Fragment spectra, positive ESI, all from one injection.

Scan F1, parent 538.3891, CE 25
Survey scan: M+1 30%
strong (>30%): 104.1079 [C5H14NO+] 184.0742 [C5H15NO4P+] 538.3912 [C27H57NO7P+ (precursor)]
medium (5-30%): 256.2640 257.2678 299.0633 301.0616 520.3782
weak (<5%): 86.0973 [C5H12N+] 282.2813 [C18H36NO+] 283.2852
Which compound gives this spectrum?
Level 3: LPC 19:0 | C27H56NO7P | [M+H]+. RT = 3.3 min

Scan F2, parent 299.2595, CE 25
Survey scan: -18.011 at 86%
strong (>30%): 81.0709 [C6H9+] 83.0865 [C6H11+] 95.0864 [C7H11+] 97.1021 [C7H13+] 109.1023 [C8H13+] 111.1177 [C8H15+] 123.1172 [C9H15+] 141.1285 [C9H17O+] 155.1441 [C10H19O+] 245.2275 [C18H29+ loss of 3 H2O] 253.2535 263.2373 299.2595 [C18H35O3+ (precursor)]
medium (5-30%): 133.1020 [C10H13+]
Identity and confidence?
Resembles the [M+H]+ spectrum of FA 18:2 (m/z 281.2475); the precursor differs by +H2O. That gives C18H35O3+. Most simply water added: a hydrated form, or a less dehydrated ion of the same compound, position undetermined. The formula is firmer than the structure. RT = 3.3 min

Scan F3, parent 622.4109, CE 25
strong (>30%): 184.0742 [C5H15NO4P+]
medium (5-30%): 622.4125 [C31H61NO9P+ (precursor)]
Identity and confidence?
Likely formula C31H61NO9P ([M]+, ion C31H61NO9P+). Estimated probability 0.94. RT = 3.3 min

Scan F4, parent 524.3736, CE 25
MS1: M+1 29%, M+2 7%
strong (>30%): 104.1079 [C5H14NO+] 184.0742 [C5H15NO4P+] 524.3740 [C26H55NO7P+ (precursor)]
medium (5-30%): 86.0974 [C5H12N+] 506.3630 [C26H53NO6P+ loss of H2O]
What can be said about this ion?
Lipid: LPC 18:0 (C26H54NO7P, [M+H]+). RT = 3.3 min

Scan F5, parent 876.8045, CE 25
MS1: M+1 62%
strong (>30%): 577.5212 603.5371
medium (5-30%): 81.0709 [C6H9+] 83.0866 [C6H11+] 95.0865 [C7H11+] 109.1022 [C8H13+] 265.2537 [C18H33O+]
weak (<5%): 97.1021 [C7H13+]
Best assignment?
[M+NH4]+ of TG 52:2, C55H102O6 (rule-based lipid annotation). RT = 3.3 min

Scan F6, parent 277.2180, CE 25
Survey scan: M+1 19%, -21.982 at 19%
strong (>30%): 231.2117 [C17H27+ loss of CH2O2] 277.2171 [C18H29O2+ (precursor)]
medium (5-30%): 81.0708 [C6H9+] 95.0867 [C7H11+] 107.0863 [C8H11+] 119.0864 [C9H11+] 121.1018 133.1018 [C10H13+] 135.1174 [C10H15+] 147.1180 [C11H15+] 165.0922 [C10H13O2+] 241.1953 249.2220 259.2062
What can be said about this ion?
Composition C18H29O2+; not identified further. Estimated probability 1.00. RT = 3.3 min

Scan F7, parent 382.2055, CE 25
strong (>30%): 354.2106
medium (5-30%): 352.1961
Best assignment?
No confident match or formula. RT = 3.3 min

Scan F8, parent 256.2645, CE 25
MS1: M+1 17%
strong (>30%): 256.2645 [C16H34NO+ (precursor)]
weak (<5%): 88.0766 [C4H10NO+] 102.0924 [C5H12NO+] 116.1077 [C6H14NO+] 232.9295
Annotation?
Composition C16H34NO+; not identified further. Possibly formed in the source. Estimated probability 1.00. RT = 3.3 min

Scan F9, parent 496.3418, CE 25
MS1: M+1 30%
strong (>30%): 104.1078 [C5H14NO+] 184.0741 [C5H15NO4P+] 496.3417 [C24H51NO7P+ (precursor)]
medium (5-30%): 86.0974 [C5H12N+] 232.9292 478.3310
Which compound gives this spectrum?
Level 3: LPC 16:0 | C24H50NO7P | [M+H]+. RT = 3.3 min

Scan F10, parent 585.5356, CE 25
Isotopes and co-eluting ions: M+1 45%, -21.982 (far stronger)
strong (>30%): 304.2626 [C18H35NNaO+]
medium (5-30%): 144.8863 230.0145 299.1411 313.8221 418.8205
weak (<5%): 219.2014
Identity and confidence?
Composition C36H70N2NaO2+; not identified further. Another ion of the same compound would help confirm this. Estimated probability 0.96. RT = 3.3 min

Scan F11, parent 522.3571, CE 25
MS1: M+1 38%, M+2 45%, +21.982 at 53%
strong (>30%): 104.1079 [C5H14NO+] 184.0741 [C5H15NO4P+]
medium (5-30%): 504.3469 [C26H51NO6P+ loss of H2O] 522.3582 [C26H53NO7P+ (precursor)]
Best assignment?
Fragments are those of a lysophosphatidylcholine. Mass fits LPC 18:1, C26H52NO7P, as [M+H]+. RT = 3.4 min

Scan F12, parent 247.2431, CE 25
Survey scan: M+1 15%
strong (>30%): 135.1175 [C10H15+] 247.2430 [C18H31+ (precursor)]
medium (5-30%): 81.0708 [C6H9+] 93.0707 [C7H9+] 95.0865 [C7H11+] 107.0864 [C8H11+] 109.1020 [C8H13+] 121.1020 149.1331 [C11H17+ loss of C7H14] 163.1489 [C12H19+ loss of C6H12] 177.1647 [C13H21+ loss of C5H10] 191.1803 [C14H23+ loss of C4H8]
weak (<5%): 123.1176 [C9H15+] 165.1647 [C12H21+ loss of C6H10]
What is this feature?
Composition C18H31+; not identified further. Estimated probability 1.00. RT = 3.4 min

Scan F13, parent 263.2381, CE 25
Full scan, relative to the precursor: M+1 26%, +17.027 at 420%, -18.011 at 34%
strong (>30%): 245.2274 [C18H29+ loss of H2O] 263.2375 [C18H31O+ (precursor)]
medium (5-30%): 81.0708 [C6H9+] 93.0709 [C7H9+] 95.0864 [C7H11+] 109.1019 [C8H13+] 121.1022 123.1177 [C9H15+] 133.1017 [C10H13+] 135.1173 [C10H15+] 147.1172 [C11H15+] 149.1334 [C11H17+] 161.1334 [C12H17+] 175.1492 [C13H19+ loss of C5H12O]
Which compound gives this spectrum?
Composition C18H31O+; not identified further. Likely class: Fatty Acyls. Estimated probability 1.00. RT = 3.4 min

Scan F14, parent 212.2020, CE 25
strong (>30%): 177.1644 [C13H21+ loss of H2O + NH3] 195.1752 [C13H23O+ loss of NH3] 212.2015 [C13H26NO+ (precursor)]
medium (5-30%): 81.0708 [C6H9+] 83.0864 [C6H11+] 95.0865 [C7H11+] 97.1019 [C7H13+] 100.0763 [C5H10NO+] 109.1020 [C8H13+] 111.1175 [C8H15+] 114.0922 [C6H12NO+ loss of C7H14] 121.1019 128.1076 [C7H14NO+ loss of C6H12] 135.1173 [C10H15+ loss of C3H11NO]
What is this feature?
Composition C13H26NO+; not identified further. Estimated probability 0.99. RT = 3.4 min

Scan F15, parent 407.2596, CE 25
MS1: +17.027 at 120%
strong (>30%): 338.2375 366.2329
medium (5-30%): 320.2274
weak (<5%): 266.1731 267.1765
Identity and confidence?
Not annotated. RT = 3.4 min

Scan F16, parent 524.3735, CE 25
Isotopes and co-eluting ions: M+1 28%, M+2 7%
strong (>30%): 104.1078 [C5H14NO+] 184.0742 [C5H15NO4P+] 524.3735 [C26H55NO7P+ (precursor)]
medium (5-30%): 86.0973 [C5H12N+] 506.3626 [C26H53NO6P+ loss of H2O]
Identity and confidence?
[M+H]+ of LPC 18:0, C26H54NO7P (rule-based lipid annotation). RT = 3.4 min

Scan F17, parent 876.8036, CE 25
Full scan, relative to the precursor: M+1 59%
strong (>30%): 577.5207 603.5358
medium (5-30%): 81.0708 [C6H9+] 83.0865 [C6H11+] 95.0864 [C7H11+] 109.1020 [C8H13+] 265.2535
weak (<5%): 121.1019 135.1176 [C10H15+] 576.5082
Best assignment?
Level 3: TG 52:2 | C55H102O6 | [M+NH4]+. RT = 3.4 min

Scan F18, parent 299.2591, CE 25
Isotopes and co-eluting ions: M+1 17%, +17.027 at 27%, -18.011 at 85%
strong (>30%): 81.0708 [C6H9+] 83.0865 [C6H11+] 95.0864 [C7H11+] 97.1021 [C7H13+] 109.1021 [C8H13+] 111.1179 [C8H15+] 121.1020 123.1176 [C9H15+] 141.1280 [C9H17O+] 161.1336 [C12H17+] 245.2274 [C18H29+ loss of 3 H2O] 253.2537 263.2362 299.2573 [C18H35O3+ (precursor)]
What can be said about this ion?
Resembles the [M+H]+ spectrum of FA 18:2 (m/z 281.2475); the precursor differs by +H2O. That gives C18H35O3+. Treat the relationship as a lead only. RT = 3.4 min

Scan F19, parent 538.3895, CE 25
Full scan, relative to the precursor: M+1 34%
strong (>30%): 104.1078 [C5H14NO+] 184.0741 [C5H15NO4P+] 538.3897 [C27H57NO7P+ (precursor)]
medium (5-30%): 86.0973 [C5H12N+] 299.0623 301.0604 520.3779
weak (<5%): 256.2648 [C16H34NO+] 257.2683 300.0643
What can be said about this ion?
Lipid: LPC 19:0 (C27H56NO7P, [M+H]+). RT = 3.4 min

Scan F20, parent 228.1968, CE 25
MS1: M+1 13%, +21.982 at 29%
strong (>30%): 81.0708 [C6H9+] 83.0865 [C6H11+] 95.0864 [C7H11+] 97.1021 [C7H13+] 109.1020 [C8H13+] 175.1489 [C13H19+ loss of 2 H2O + NH3] 193.1597 [C13H21O+ loss of H2O + NH3]
medium (5-30%): 111.0812 [C7H11O+] 119.0862 [C9H11+] 133.1019 [C10H13+ loss of C3H13NO2] 147.1175 [C11H15+ loss of C2H11NO2] 151.1488 [C11H19+ loss of C2H7NO2] 211.1702 [C13H23O2+ loss of NH3] 228.1969 [C13H26NO2+ (precursor)]
Which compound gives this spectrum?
Composition C13H26NO2+; not identified further. Likely class: Fatty Acyls. Estimated probability 1.00. RT = 3.4 min

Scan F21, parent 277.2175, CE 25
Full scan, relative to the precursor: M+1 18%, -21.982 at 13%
strong (>30%): 231.2119 [C17H27+ loss of CH2O2] 277.2170 [C18H29O2+ (precursor)]
medium (5-30%): 81.0710 [C6H9+] 95.0861 [C7H11+] 119.0863 [C9H11+] 121.1022 133.1020 [C10H13+] 135.1174 [C10H15+] 147.1177 [C11H15+] 165.0919 [C10H13O2+] 179.1069 241.1954 249.2221 259.2061
What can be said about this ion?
Composition C18H29O2+; not identified further. Estimated probability 1.00. RT = 3.4 min

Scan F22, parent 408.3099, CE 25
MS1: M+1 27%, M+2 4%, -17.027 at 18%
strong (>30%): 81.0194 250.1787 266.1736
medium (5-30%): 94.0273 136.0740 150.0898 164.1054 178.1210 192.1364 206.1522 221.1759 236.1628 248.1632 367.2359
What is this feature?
Not annotated. RT = 3.4 min

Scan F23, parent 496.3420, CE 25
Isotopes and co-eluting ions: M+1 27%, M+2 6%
strong (>30%): 104.1079 [C5H14NO+] 184.0741 [C5H15NO4P+] 496.3421 [C24H51NO7P+ (precursor)]
medium (5-30%): 86.0973 [C5H12N+] 232.9292 355.3226 [C22H43O3+] 478.3307
weak (<5%): 250.9397 468.1941
Annotation?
Composition C24H51NO7P+; not identified further. Likely class: Glycerophospholipids. Estimated probability 1.00. RT = 3.5 min

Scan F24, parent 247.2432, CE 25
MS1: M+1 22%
strong (>30%): 135.1176 [C10H15+] 247.2431 [C18H31+ (precursor)]
medium (5-30%): 81.0709 [C6H9+] 93.0708 [C7H9+] 95.0865 [C7H11+] 107.0865 [C8H11+] 109.1021 [C8H13+] 121.1020 149.1332 [C11H17+ loss of C7H14] 163.1490 [C12H19+ loss of C6H12] 177.1648 [C13H21+ loss of C5H10] 191.1802 [C14H23+ loss of C4H8]
weak (<5%): 124.0876 165.1646 [C12H21+ loss of C6H10]
Identity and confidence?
Composition C18H31+; not identified further. Estimated probability 1.00. RT = 3.5 min

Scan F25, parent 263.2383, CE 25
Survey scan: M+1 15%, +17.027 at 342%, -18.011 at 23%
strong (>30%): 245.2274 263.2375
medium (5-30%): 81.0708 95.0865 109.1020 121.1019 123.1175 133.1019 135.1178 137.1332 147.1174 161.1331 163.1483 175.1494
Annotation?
No confident match or formula. RT = 3.5 min

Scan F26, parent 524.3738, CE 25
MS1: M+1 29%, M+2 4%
strong (>30%): 104.1079 [C5H14NO+] 184.0742 [C5H15NO4P+] 524.3731 [C26H55NO7P+ (precursor)]
medium (5-30%): 86.0973 [C5H12N+] 506.3626 [C26H53NO6P+ loss of H2O]
Best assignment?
Lipid: LPC 18:0 (C26H54NO7P, [M+H]+). RT = 3.5 min

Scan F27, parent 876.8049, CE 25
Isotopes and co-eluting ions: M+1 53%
strong (>30%): 577.5211 603.5370
medium (5-30%): 81.0708 [C6H9+] 95.0865 [C7H11+] 265.2542 [C18H33O+]
weak (<5%): 83.0864 [C6H11+] 97.1022 [C7H13+] 109.1019 [C8H13+] 576.5115
What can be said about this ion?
[M+NH4]+ of TG 52:2, C55H102O6 (rule-based lipid annotation). Sum composition; the individual chains are not resolved. RT = 3.5 min

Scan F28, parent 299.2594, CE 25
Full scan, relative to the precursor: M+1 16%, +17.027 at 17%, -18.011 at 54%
strong (>30%): 81.0708 [C6H9+] 83.0865 [C6H11+] 95.0863 [C7H11+] 97.1020 [C7H13+] 109.1020 [C8H13+] 111.1176 [C8H15+] 123.1173 [C9H15+] 141.1279 [C9H17O+] 155.1441 [C10H19O+] 245.2272 263.2380 299.2584 [C18H35O3+ (precursor)]
medium (5-30%): 147.1172 [C11H15+] 149.1331 [C11H17+]
What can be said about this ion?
Composition C18H35O3+; not identified further. Estimated probability 1.00. RT = 3.5 min

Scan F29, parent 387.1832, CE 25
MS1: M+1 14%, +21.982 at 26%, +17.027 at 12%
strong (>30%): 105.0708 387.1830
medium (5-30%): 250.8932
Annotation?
Unknown. RT = 3.5 min

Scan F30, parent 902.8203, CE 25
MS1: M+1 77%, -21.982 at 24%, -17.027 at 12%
strong (>30%): 603.5374 [C39H71O4+]
medium (5-30%): 81.0708 [C6H9+] 83.0866 [C6H11+] 95.0863 [C7H11+] 97.1021 [C7H13+] 184.0744 265.2542 [C18H33O+] 601.5186 605.5479 629.5510
weak (<5%): 109.1021 [C8H13+] 121.1020 135.1179 [C10H15+] 575.5074 [C37H67O4+]
Best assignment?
[M+NH4]+ of TG 54:3, C57H104O6 (rule-based lipid annotation). RT = 3.5 min

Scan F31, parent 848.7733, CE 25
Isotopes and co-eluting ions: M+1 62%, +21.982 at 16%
strong (>30%): 184.0745 549.4905 [C35H65O4+] 575.5057 577.5213
medium (5-30%): 81.0708 [C6H9+] 83.0865 [C6H11+] 95.0864 [C7H11+] 97.1020 [C7H13+] 109.1021 [C8H13+] 121.1021 135.1174 [C10H15+] 551.5078 [C35H67O4+] 577.6224 603.5280
Which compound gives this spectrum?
triacylglycerol; TG 50:2; C53H98O6; [M+NH4]+. RT = 3.5 min

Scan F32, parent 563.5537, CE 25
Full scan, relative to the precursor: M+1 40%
strong (>30%): 282.2804 [C18H36NO+]
medium (5-30%): 83.0865 [C6H11+] 95.0865 [C7H11+] 97.1021 [C7H13+] 111.1174 [C8H15+] 135.1175 [C10H15+] 149.1325 247.2432 [C18H31+] 265.2536
weak (<5%): 81.0709 [C6H9+] 114.0920 [C6H12NO+]
What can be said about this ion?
Composition C36H71N2O2+; not identified further. Likely class: Fatty Acyls. Estimated probability 1.00. RT = 3.5 min

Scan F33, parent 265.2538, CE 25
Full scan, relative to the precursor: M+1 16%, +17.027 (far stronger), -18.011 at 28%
strong (>30%): 247.2430 [C18H31+ loss of H2O] 265.2534 [C18H33O+ (precursor)]
medium (5-30%): 81.0709 [C6H9+] 83.0865 [C6H11+] 95.0864 [C7H11+] 97.1021 [C7H13+] 109.1021 [C8H13+] 111.1177 [C8H15+] 121.1021 122.0722 123.1177 [C9H15+] 135.1176 [C10H15+] 149.1332 [C11H17+] 163.1489 [C12H19+]
What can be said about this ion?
Composition C18H33O+; not identified further. Likely class: Fatty Acyls. Estimated probability 1.00. RT = 3.5 min

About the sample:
Instrument: Thermo Q Exactive Plus Orbitrap
This injection: run type: pooled QC; method: positive mode, reversed phase C18; chromatography: Reversed phase; ACQUITY UPLC CSH C18 (100 x 2.1mm,1.7um); material: Liver
Study: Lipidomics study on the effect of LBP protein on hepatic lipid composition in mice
